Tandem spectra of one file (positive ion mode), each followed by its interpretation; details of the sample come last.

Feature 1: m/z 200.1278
51.0234	543 = C4H3+
53.0026	764 = C3HO+
53.0389	652 = C4H5+
55.0545	2173 = C4H7+
55.9347	1157
56.9650	2493
57.0702	922 = C4H9+
67.0543	3020 = C5H7+
69.0700	1084 = C5H9+
74.0965	2573 = C4H12N+
83.0855	659 = C6H11+
95.0491	2805 = C6H7O+
97.0076	1274
140.1067	1311 = C8H14NO+ (C2H4O2 lost)
158.0268	563
171.0879	573
176.9809	2133
200.1280	10000 = C10H18NO3+ precursor
Annotation?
Ion formula C10H18NO3+; adduct and structure open. Confidence 1.00. It comes off at 110 s.

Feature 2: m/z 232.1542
56.9651	1185
58.0654	462
60.0810	1055 = C3H10N+
85.0284	10000 = C4H5O2+
86.0318	528
173.0807	1064 = C8H13O4+ (C3H9N lost)
232.1541	3928 = C11H22NO4+ precursor
What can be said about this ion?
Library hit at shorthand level: CAR 4:0 | C11H21NO4 | [M+H]+. It comes off at 239 s.

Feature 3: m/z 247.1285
56.9650	886
70.0287	3369 = C3H4NO+
74.0235	5371 = C2H4NO2+
86.0963	10000 = C5H12N+
132.1017	3530 = C6H14NO2+
157.1622	446
201.1233	7002 = C9H17N2O3+ (CH2O2 lost)
247.1288	2922 = C10H19N2O5+ precursor
What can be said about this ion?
Ion C10H19N2O5+, likely [M+H]+ of C10H18N2O5; structure open. Confidence 0.98. It comes off at 241 s.
Candidates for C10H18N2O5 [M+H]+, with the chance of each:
beta-Aspartylleucine, CC(C)CC(NC(=O)CC(N)C(=O)O)C(=O)O 43%
Asp-Ile, CCC(C)C(NC(=O)C(N)CC(=O)O)C(=O)O 3%
something else 54%

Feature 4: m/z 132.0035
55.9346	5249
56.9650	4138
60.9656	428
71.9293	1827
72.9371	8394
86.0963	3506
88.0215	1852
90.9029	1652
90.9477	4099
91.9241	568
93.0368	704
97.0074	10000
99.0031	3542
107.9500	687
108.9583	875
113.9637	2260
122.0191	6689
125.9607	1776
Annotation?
No confident match or formula. It comes off at 265 s.

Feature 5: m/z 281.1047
60.0810	10000 = C3H10N+
63.0230	1396 = C5H3+
89.0386	3367 = C7H5+
90.0464	944
115.0543	873 = C9H7+
117.0573	439
152.0262	767 = C8H7ClN+
180.0210	6143 = C9H7ClNO+
222.0315	3027 = C11H9ClNO2+ (C3H9N lost)
281.1051	2021 = C14H18ClN2O2+ precursor
Identity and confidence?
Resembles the [M]+ spectrum of Hypaphorine (C[N+](C)(C)C(Cc1c[nH]c2ccccc12)C(=O)O, m/z 247.1441); the precursor differs by +Cl -H. Ion formula C14H18ClN2O2+. Treat the relationship as a lead only. It comes off at 367 s.

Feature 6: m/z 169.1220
53.0025	1051 = C3HO+
53.0389	1028 = C4H5+
55.0545	3003 = C4H7+
55.9347	771
56.9651	3691
57.0701	2350 = C4H9+
67.0544	2600 = C5H7+
69.0700	797 = C5H9+
71.0491	4475 = C4H7O+ (C6H10O lost)
71.0855	3577 = C5H11+ (C5H6O2 lost)
81.0698	4043 = C6H9+ (C4H8O2 lost)
91.0541	632 = C7H7+ (C3H10O2 lost)
95.0490	2281 = C6H7O+ (C4H10O lost)
99.0805	2104 = C6H11O+ (C4H6O lost)
105.0700	699 = C8H9+ (C2H8O2 lost)
107.0857	753 = C8H11+ (C2H6O2 lost)
109.1010	3530 = C8H13+ (C2H4O2 lost)
141.1273	10000 = C9H17O+ (CO lost)
Best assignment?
Ion formula C10H17O2+; adduct and structure open. Confidence 0.99. It comes off at 420 s.

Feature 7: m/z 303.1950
51.0233	2537 = C4H3+
53.0391	2445 = C4H5+
65.0388	4282 = C5H5+
81.0700	5024 = C6H9+
91.0542	9121 = C7H7+
93.0700	1475 = C7H9+
95.0493	1521 = C6H7O+
115.0544	3176 = C9H7+
117.0698	6079 = C9H9+
128.0621	2500 = C10H8+•
143.0854	3584 = C11H11+
157.1012	1444 = C12H13+
199.1481	3340 = C15H19+
227.1432	3594 = C16H19O+ (C3H8O2 lost)
239.1790	2866 = C18H23+ (CH2O2 + H2O lost)
257.1897	10000 = C18H25O+ (CH2O2 lost)
285.1852	6841 = C19H25O2+ (H2O lost)
303.1960	9561 = C19H27O3+ precursor
Identity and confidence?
Ion C19H27O3+, likely [M+H]+ of C19H26O3; structure open. Confidence 0.82. It comes off at 433 s.

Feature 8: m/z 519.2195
199.0213	3735 = C6H8NaO6+
343.1874	4541 = C19H28NaO4+
344.1930	529
512.9066	419
519.2208	10000 = C25H36NaO10+ precursor
Which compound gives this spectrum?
Ion C25H36NaO10+, likely [M+Na]+ of C25H36O10; structure open. Confidence 0.92. It comes off at 433 s.

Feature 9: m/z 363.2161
51.0232	902 = C4H3+
53.0389	1062 = C4H5+
55.0181	680 = C3H3O+
65.0387	855 = C5H5+
79.0541	866 = C6H7+
81.0697	364 = C6H9+
91.0542	2761 = C7H7+
95.0490	1575 = C6H7O+
97.0649	1542 = C6H9O+
105.0699	1035 = C8H9+
109.0647	355 = C7H9O+
115.0542	1132 = C9H7+
119.0853	326 = C9H11+
121.0648	3643 = C8H9O+
123.0803	710 = C8H11O+
128.0619	1009 = C10H8+•
145.1008	575 = C11H13+
363.2164	10000 = C21H31O5+ precursor
Annotation?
Ion formula C21H31O5+; adduct and structure open. Confidence 1.00. It comes off at 474 s.

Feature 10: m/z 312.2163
60.0811	1248 = C3H10N+
67.0544	942 = C5H7+
85.0284	10000 = C4H5O2+
312.2169	5654 = C17H30NO4+ precursor
What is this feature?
Ion formula C17H30NO4+; adduct and structure open. Confidence 1.00. It comes off at 516 s.

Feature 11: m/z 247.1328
50.0156	560
51.0234	2798 = C4H3+
53.0389	606 = C4H5+
56.9650	1571
65.0389	1362 = C5H5+
79.0541	651 = C6H7+
81.0700	959 = C6H9+
89.0386	640 = C7H5+
89.1168	540
91.0540	820 = C7H7+
95.0494	801 = C6H7O+
118.9909	599
124.0871	3325
151.0754	10000 = C9H11O2+ (C6H8O lost)
203.1060	1229 = C13H15O2+ (C2H4O lost)
229.1219	849 = C15H17O2+ (H2O lost)
232.8889	654
247.1331	3889 = C15H19O3+ precursor
Best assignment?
Ion formula C15H19O3+; adduct and structure open. Confidence 1.00. It comes off at 529 s.
Candidates, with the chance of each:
Gamma-CEHC, Cc1c(O)cc2c(c1C)OC(C)(CCC(=O)O)CC2 as [M+H-H2O]+ 20%
Cc1c(C)c2c(c(C)c1O)C1C(=O)CCC1(C)O2 as [M+H]+ 7%
Cc1cc(O)c(C)c2c1OC(C)(CCC(=O)O)CC2 as [M+H-H2O]+ 5%
Cc1c(O)cc2c(c1C)OC(C)(C=CC=O)CC2 as [M+H]+ (in silico) 3%
something else 65%

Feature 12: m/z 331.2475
55.0545	2991 = C4H7+
57.0701	1129 = C4H9+
67.0544	2463 = C5H7+
69.0700	2087 = C5H9+
71.0856	1198 = C5H11+
79.0542	1571 = C6H7+
81.0699	2722 = C6H9+
85.1012	1622 = C6H13+
91.0543	953 = C7H7+
93.0698	1713 = C7H9+
95.0491	1023 = C6H7O+
95.0856	1764 = C7H11+
113.0961	1006 = C7H13O+
121.1010	2076 = C9H13+
165.1272	1103 = C11H17O+
277.2168	2190 = C18H29O2+ (3 H2O lost)
295.2264	10000 = C18H31O3+ (2 H2O lost)
296.2305	1886
What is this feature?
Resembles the [M+H]+ spectrum of FA 18:1;O2 (m/z 315.2530); the precursor differs by +O. Likely C18H34O5, observed as [M+H]+. The link is tentative. It comes off at 562 s.

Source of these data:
Source: Homo sapiens
Mass spectrometer: Q Exactive
Study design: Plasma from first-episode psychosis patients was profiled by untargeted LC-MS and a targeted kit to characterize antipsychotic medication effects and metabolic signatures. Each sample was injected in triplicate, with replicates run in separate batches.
Clinical group: first episode psychosis
Material: plasma
Data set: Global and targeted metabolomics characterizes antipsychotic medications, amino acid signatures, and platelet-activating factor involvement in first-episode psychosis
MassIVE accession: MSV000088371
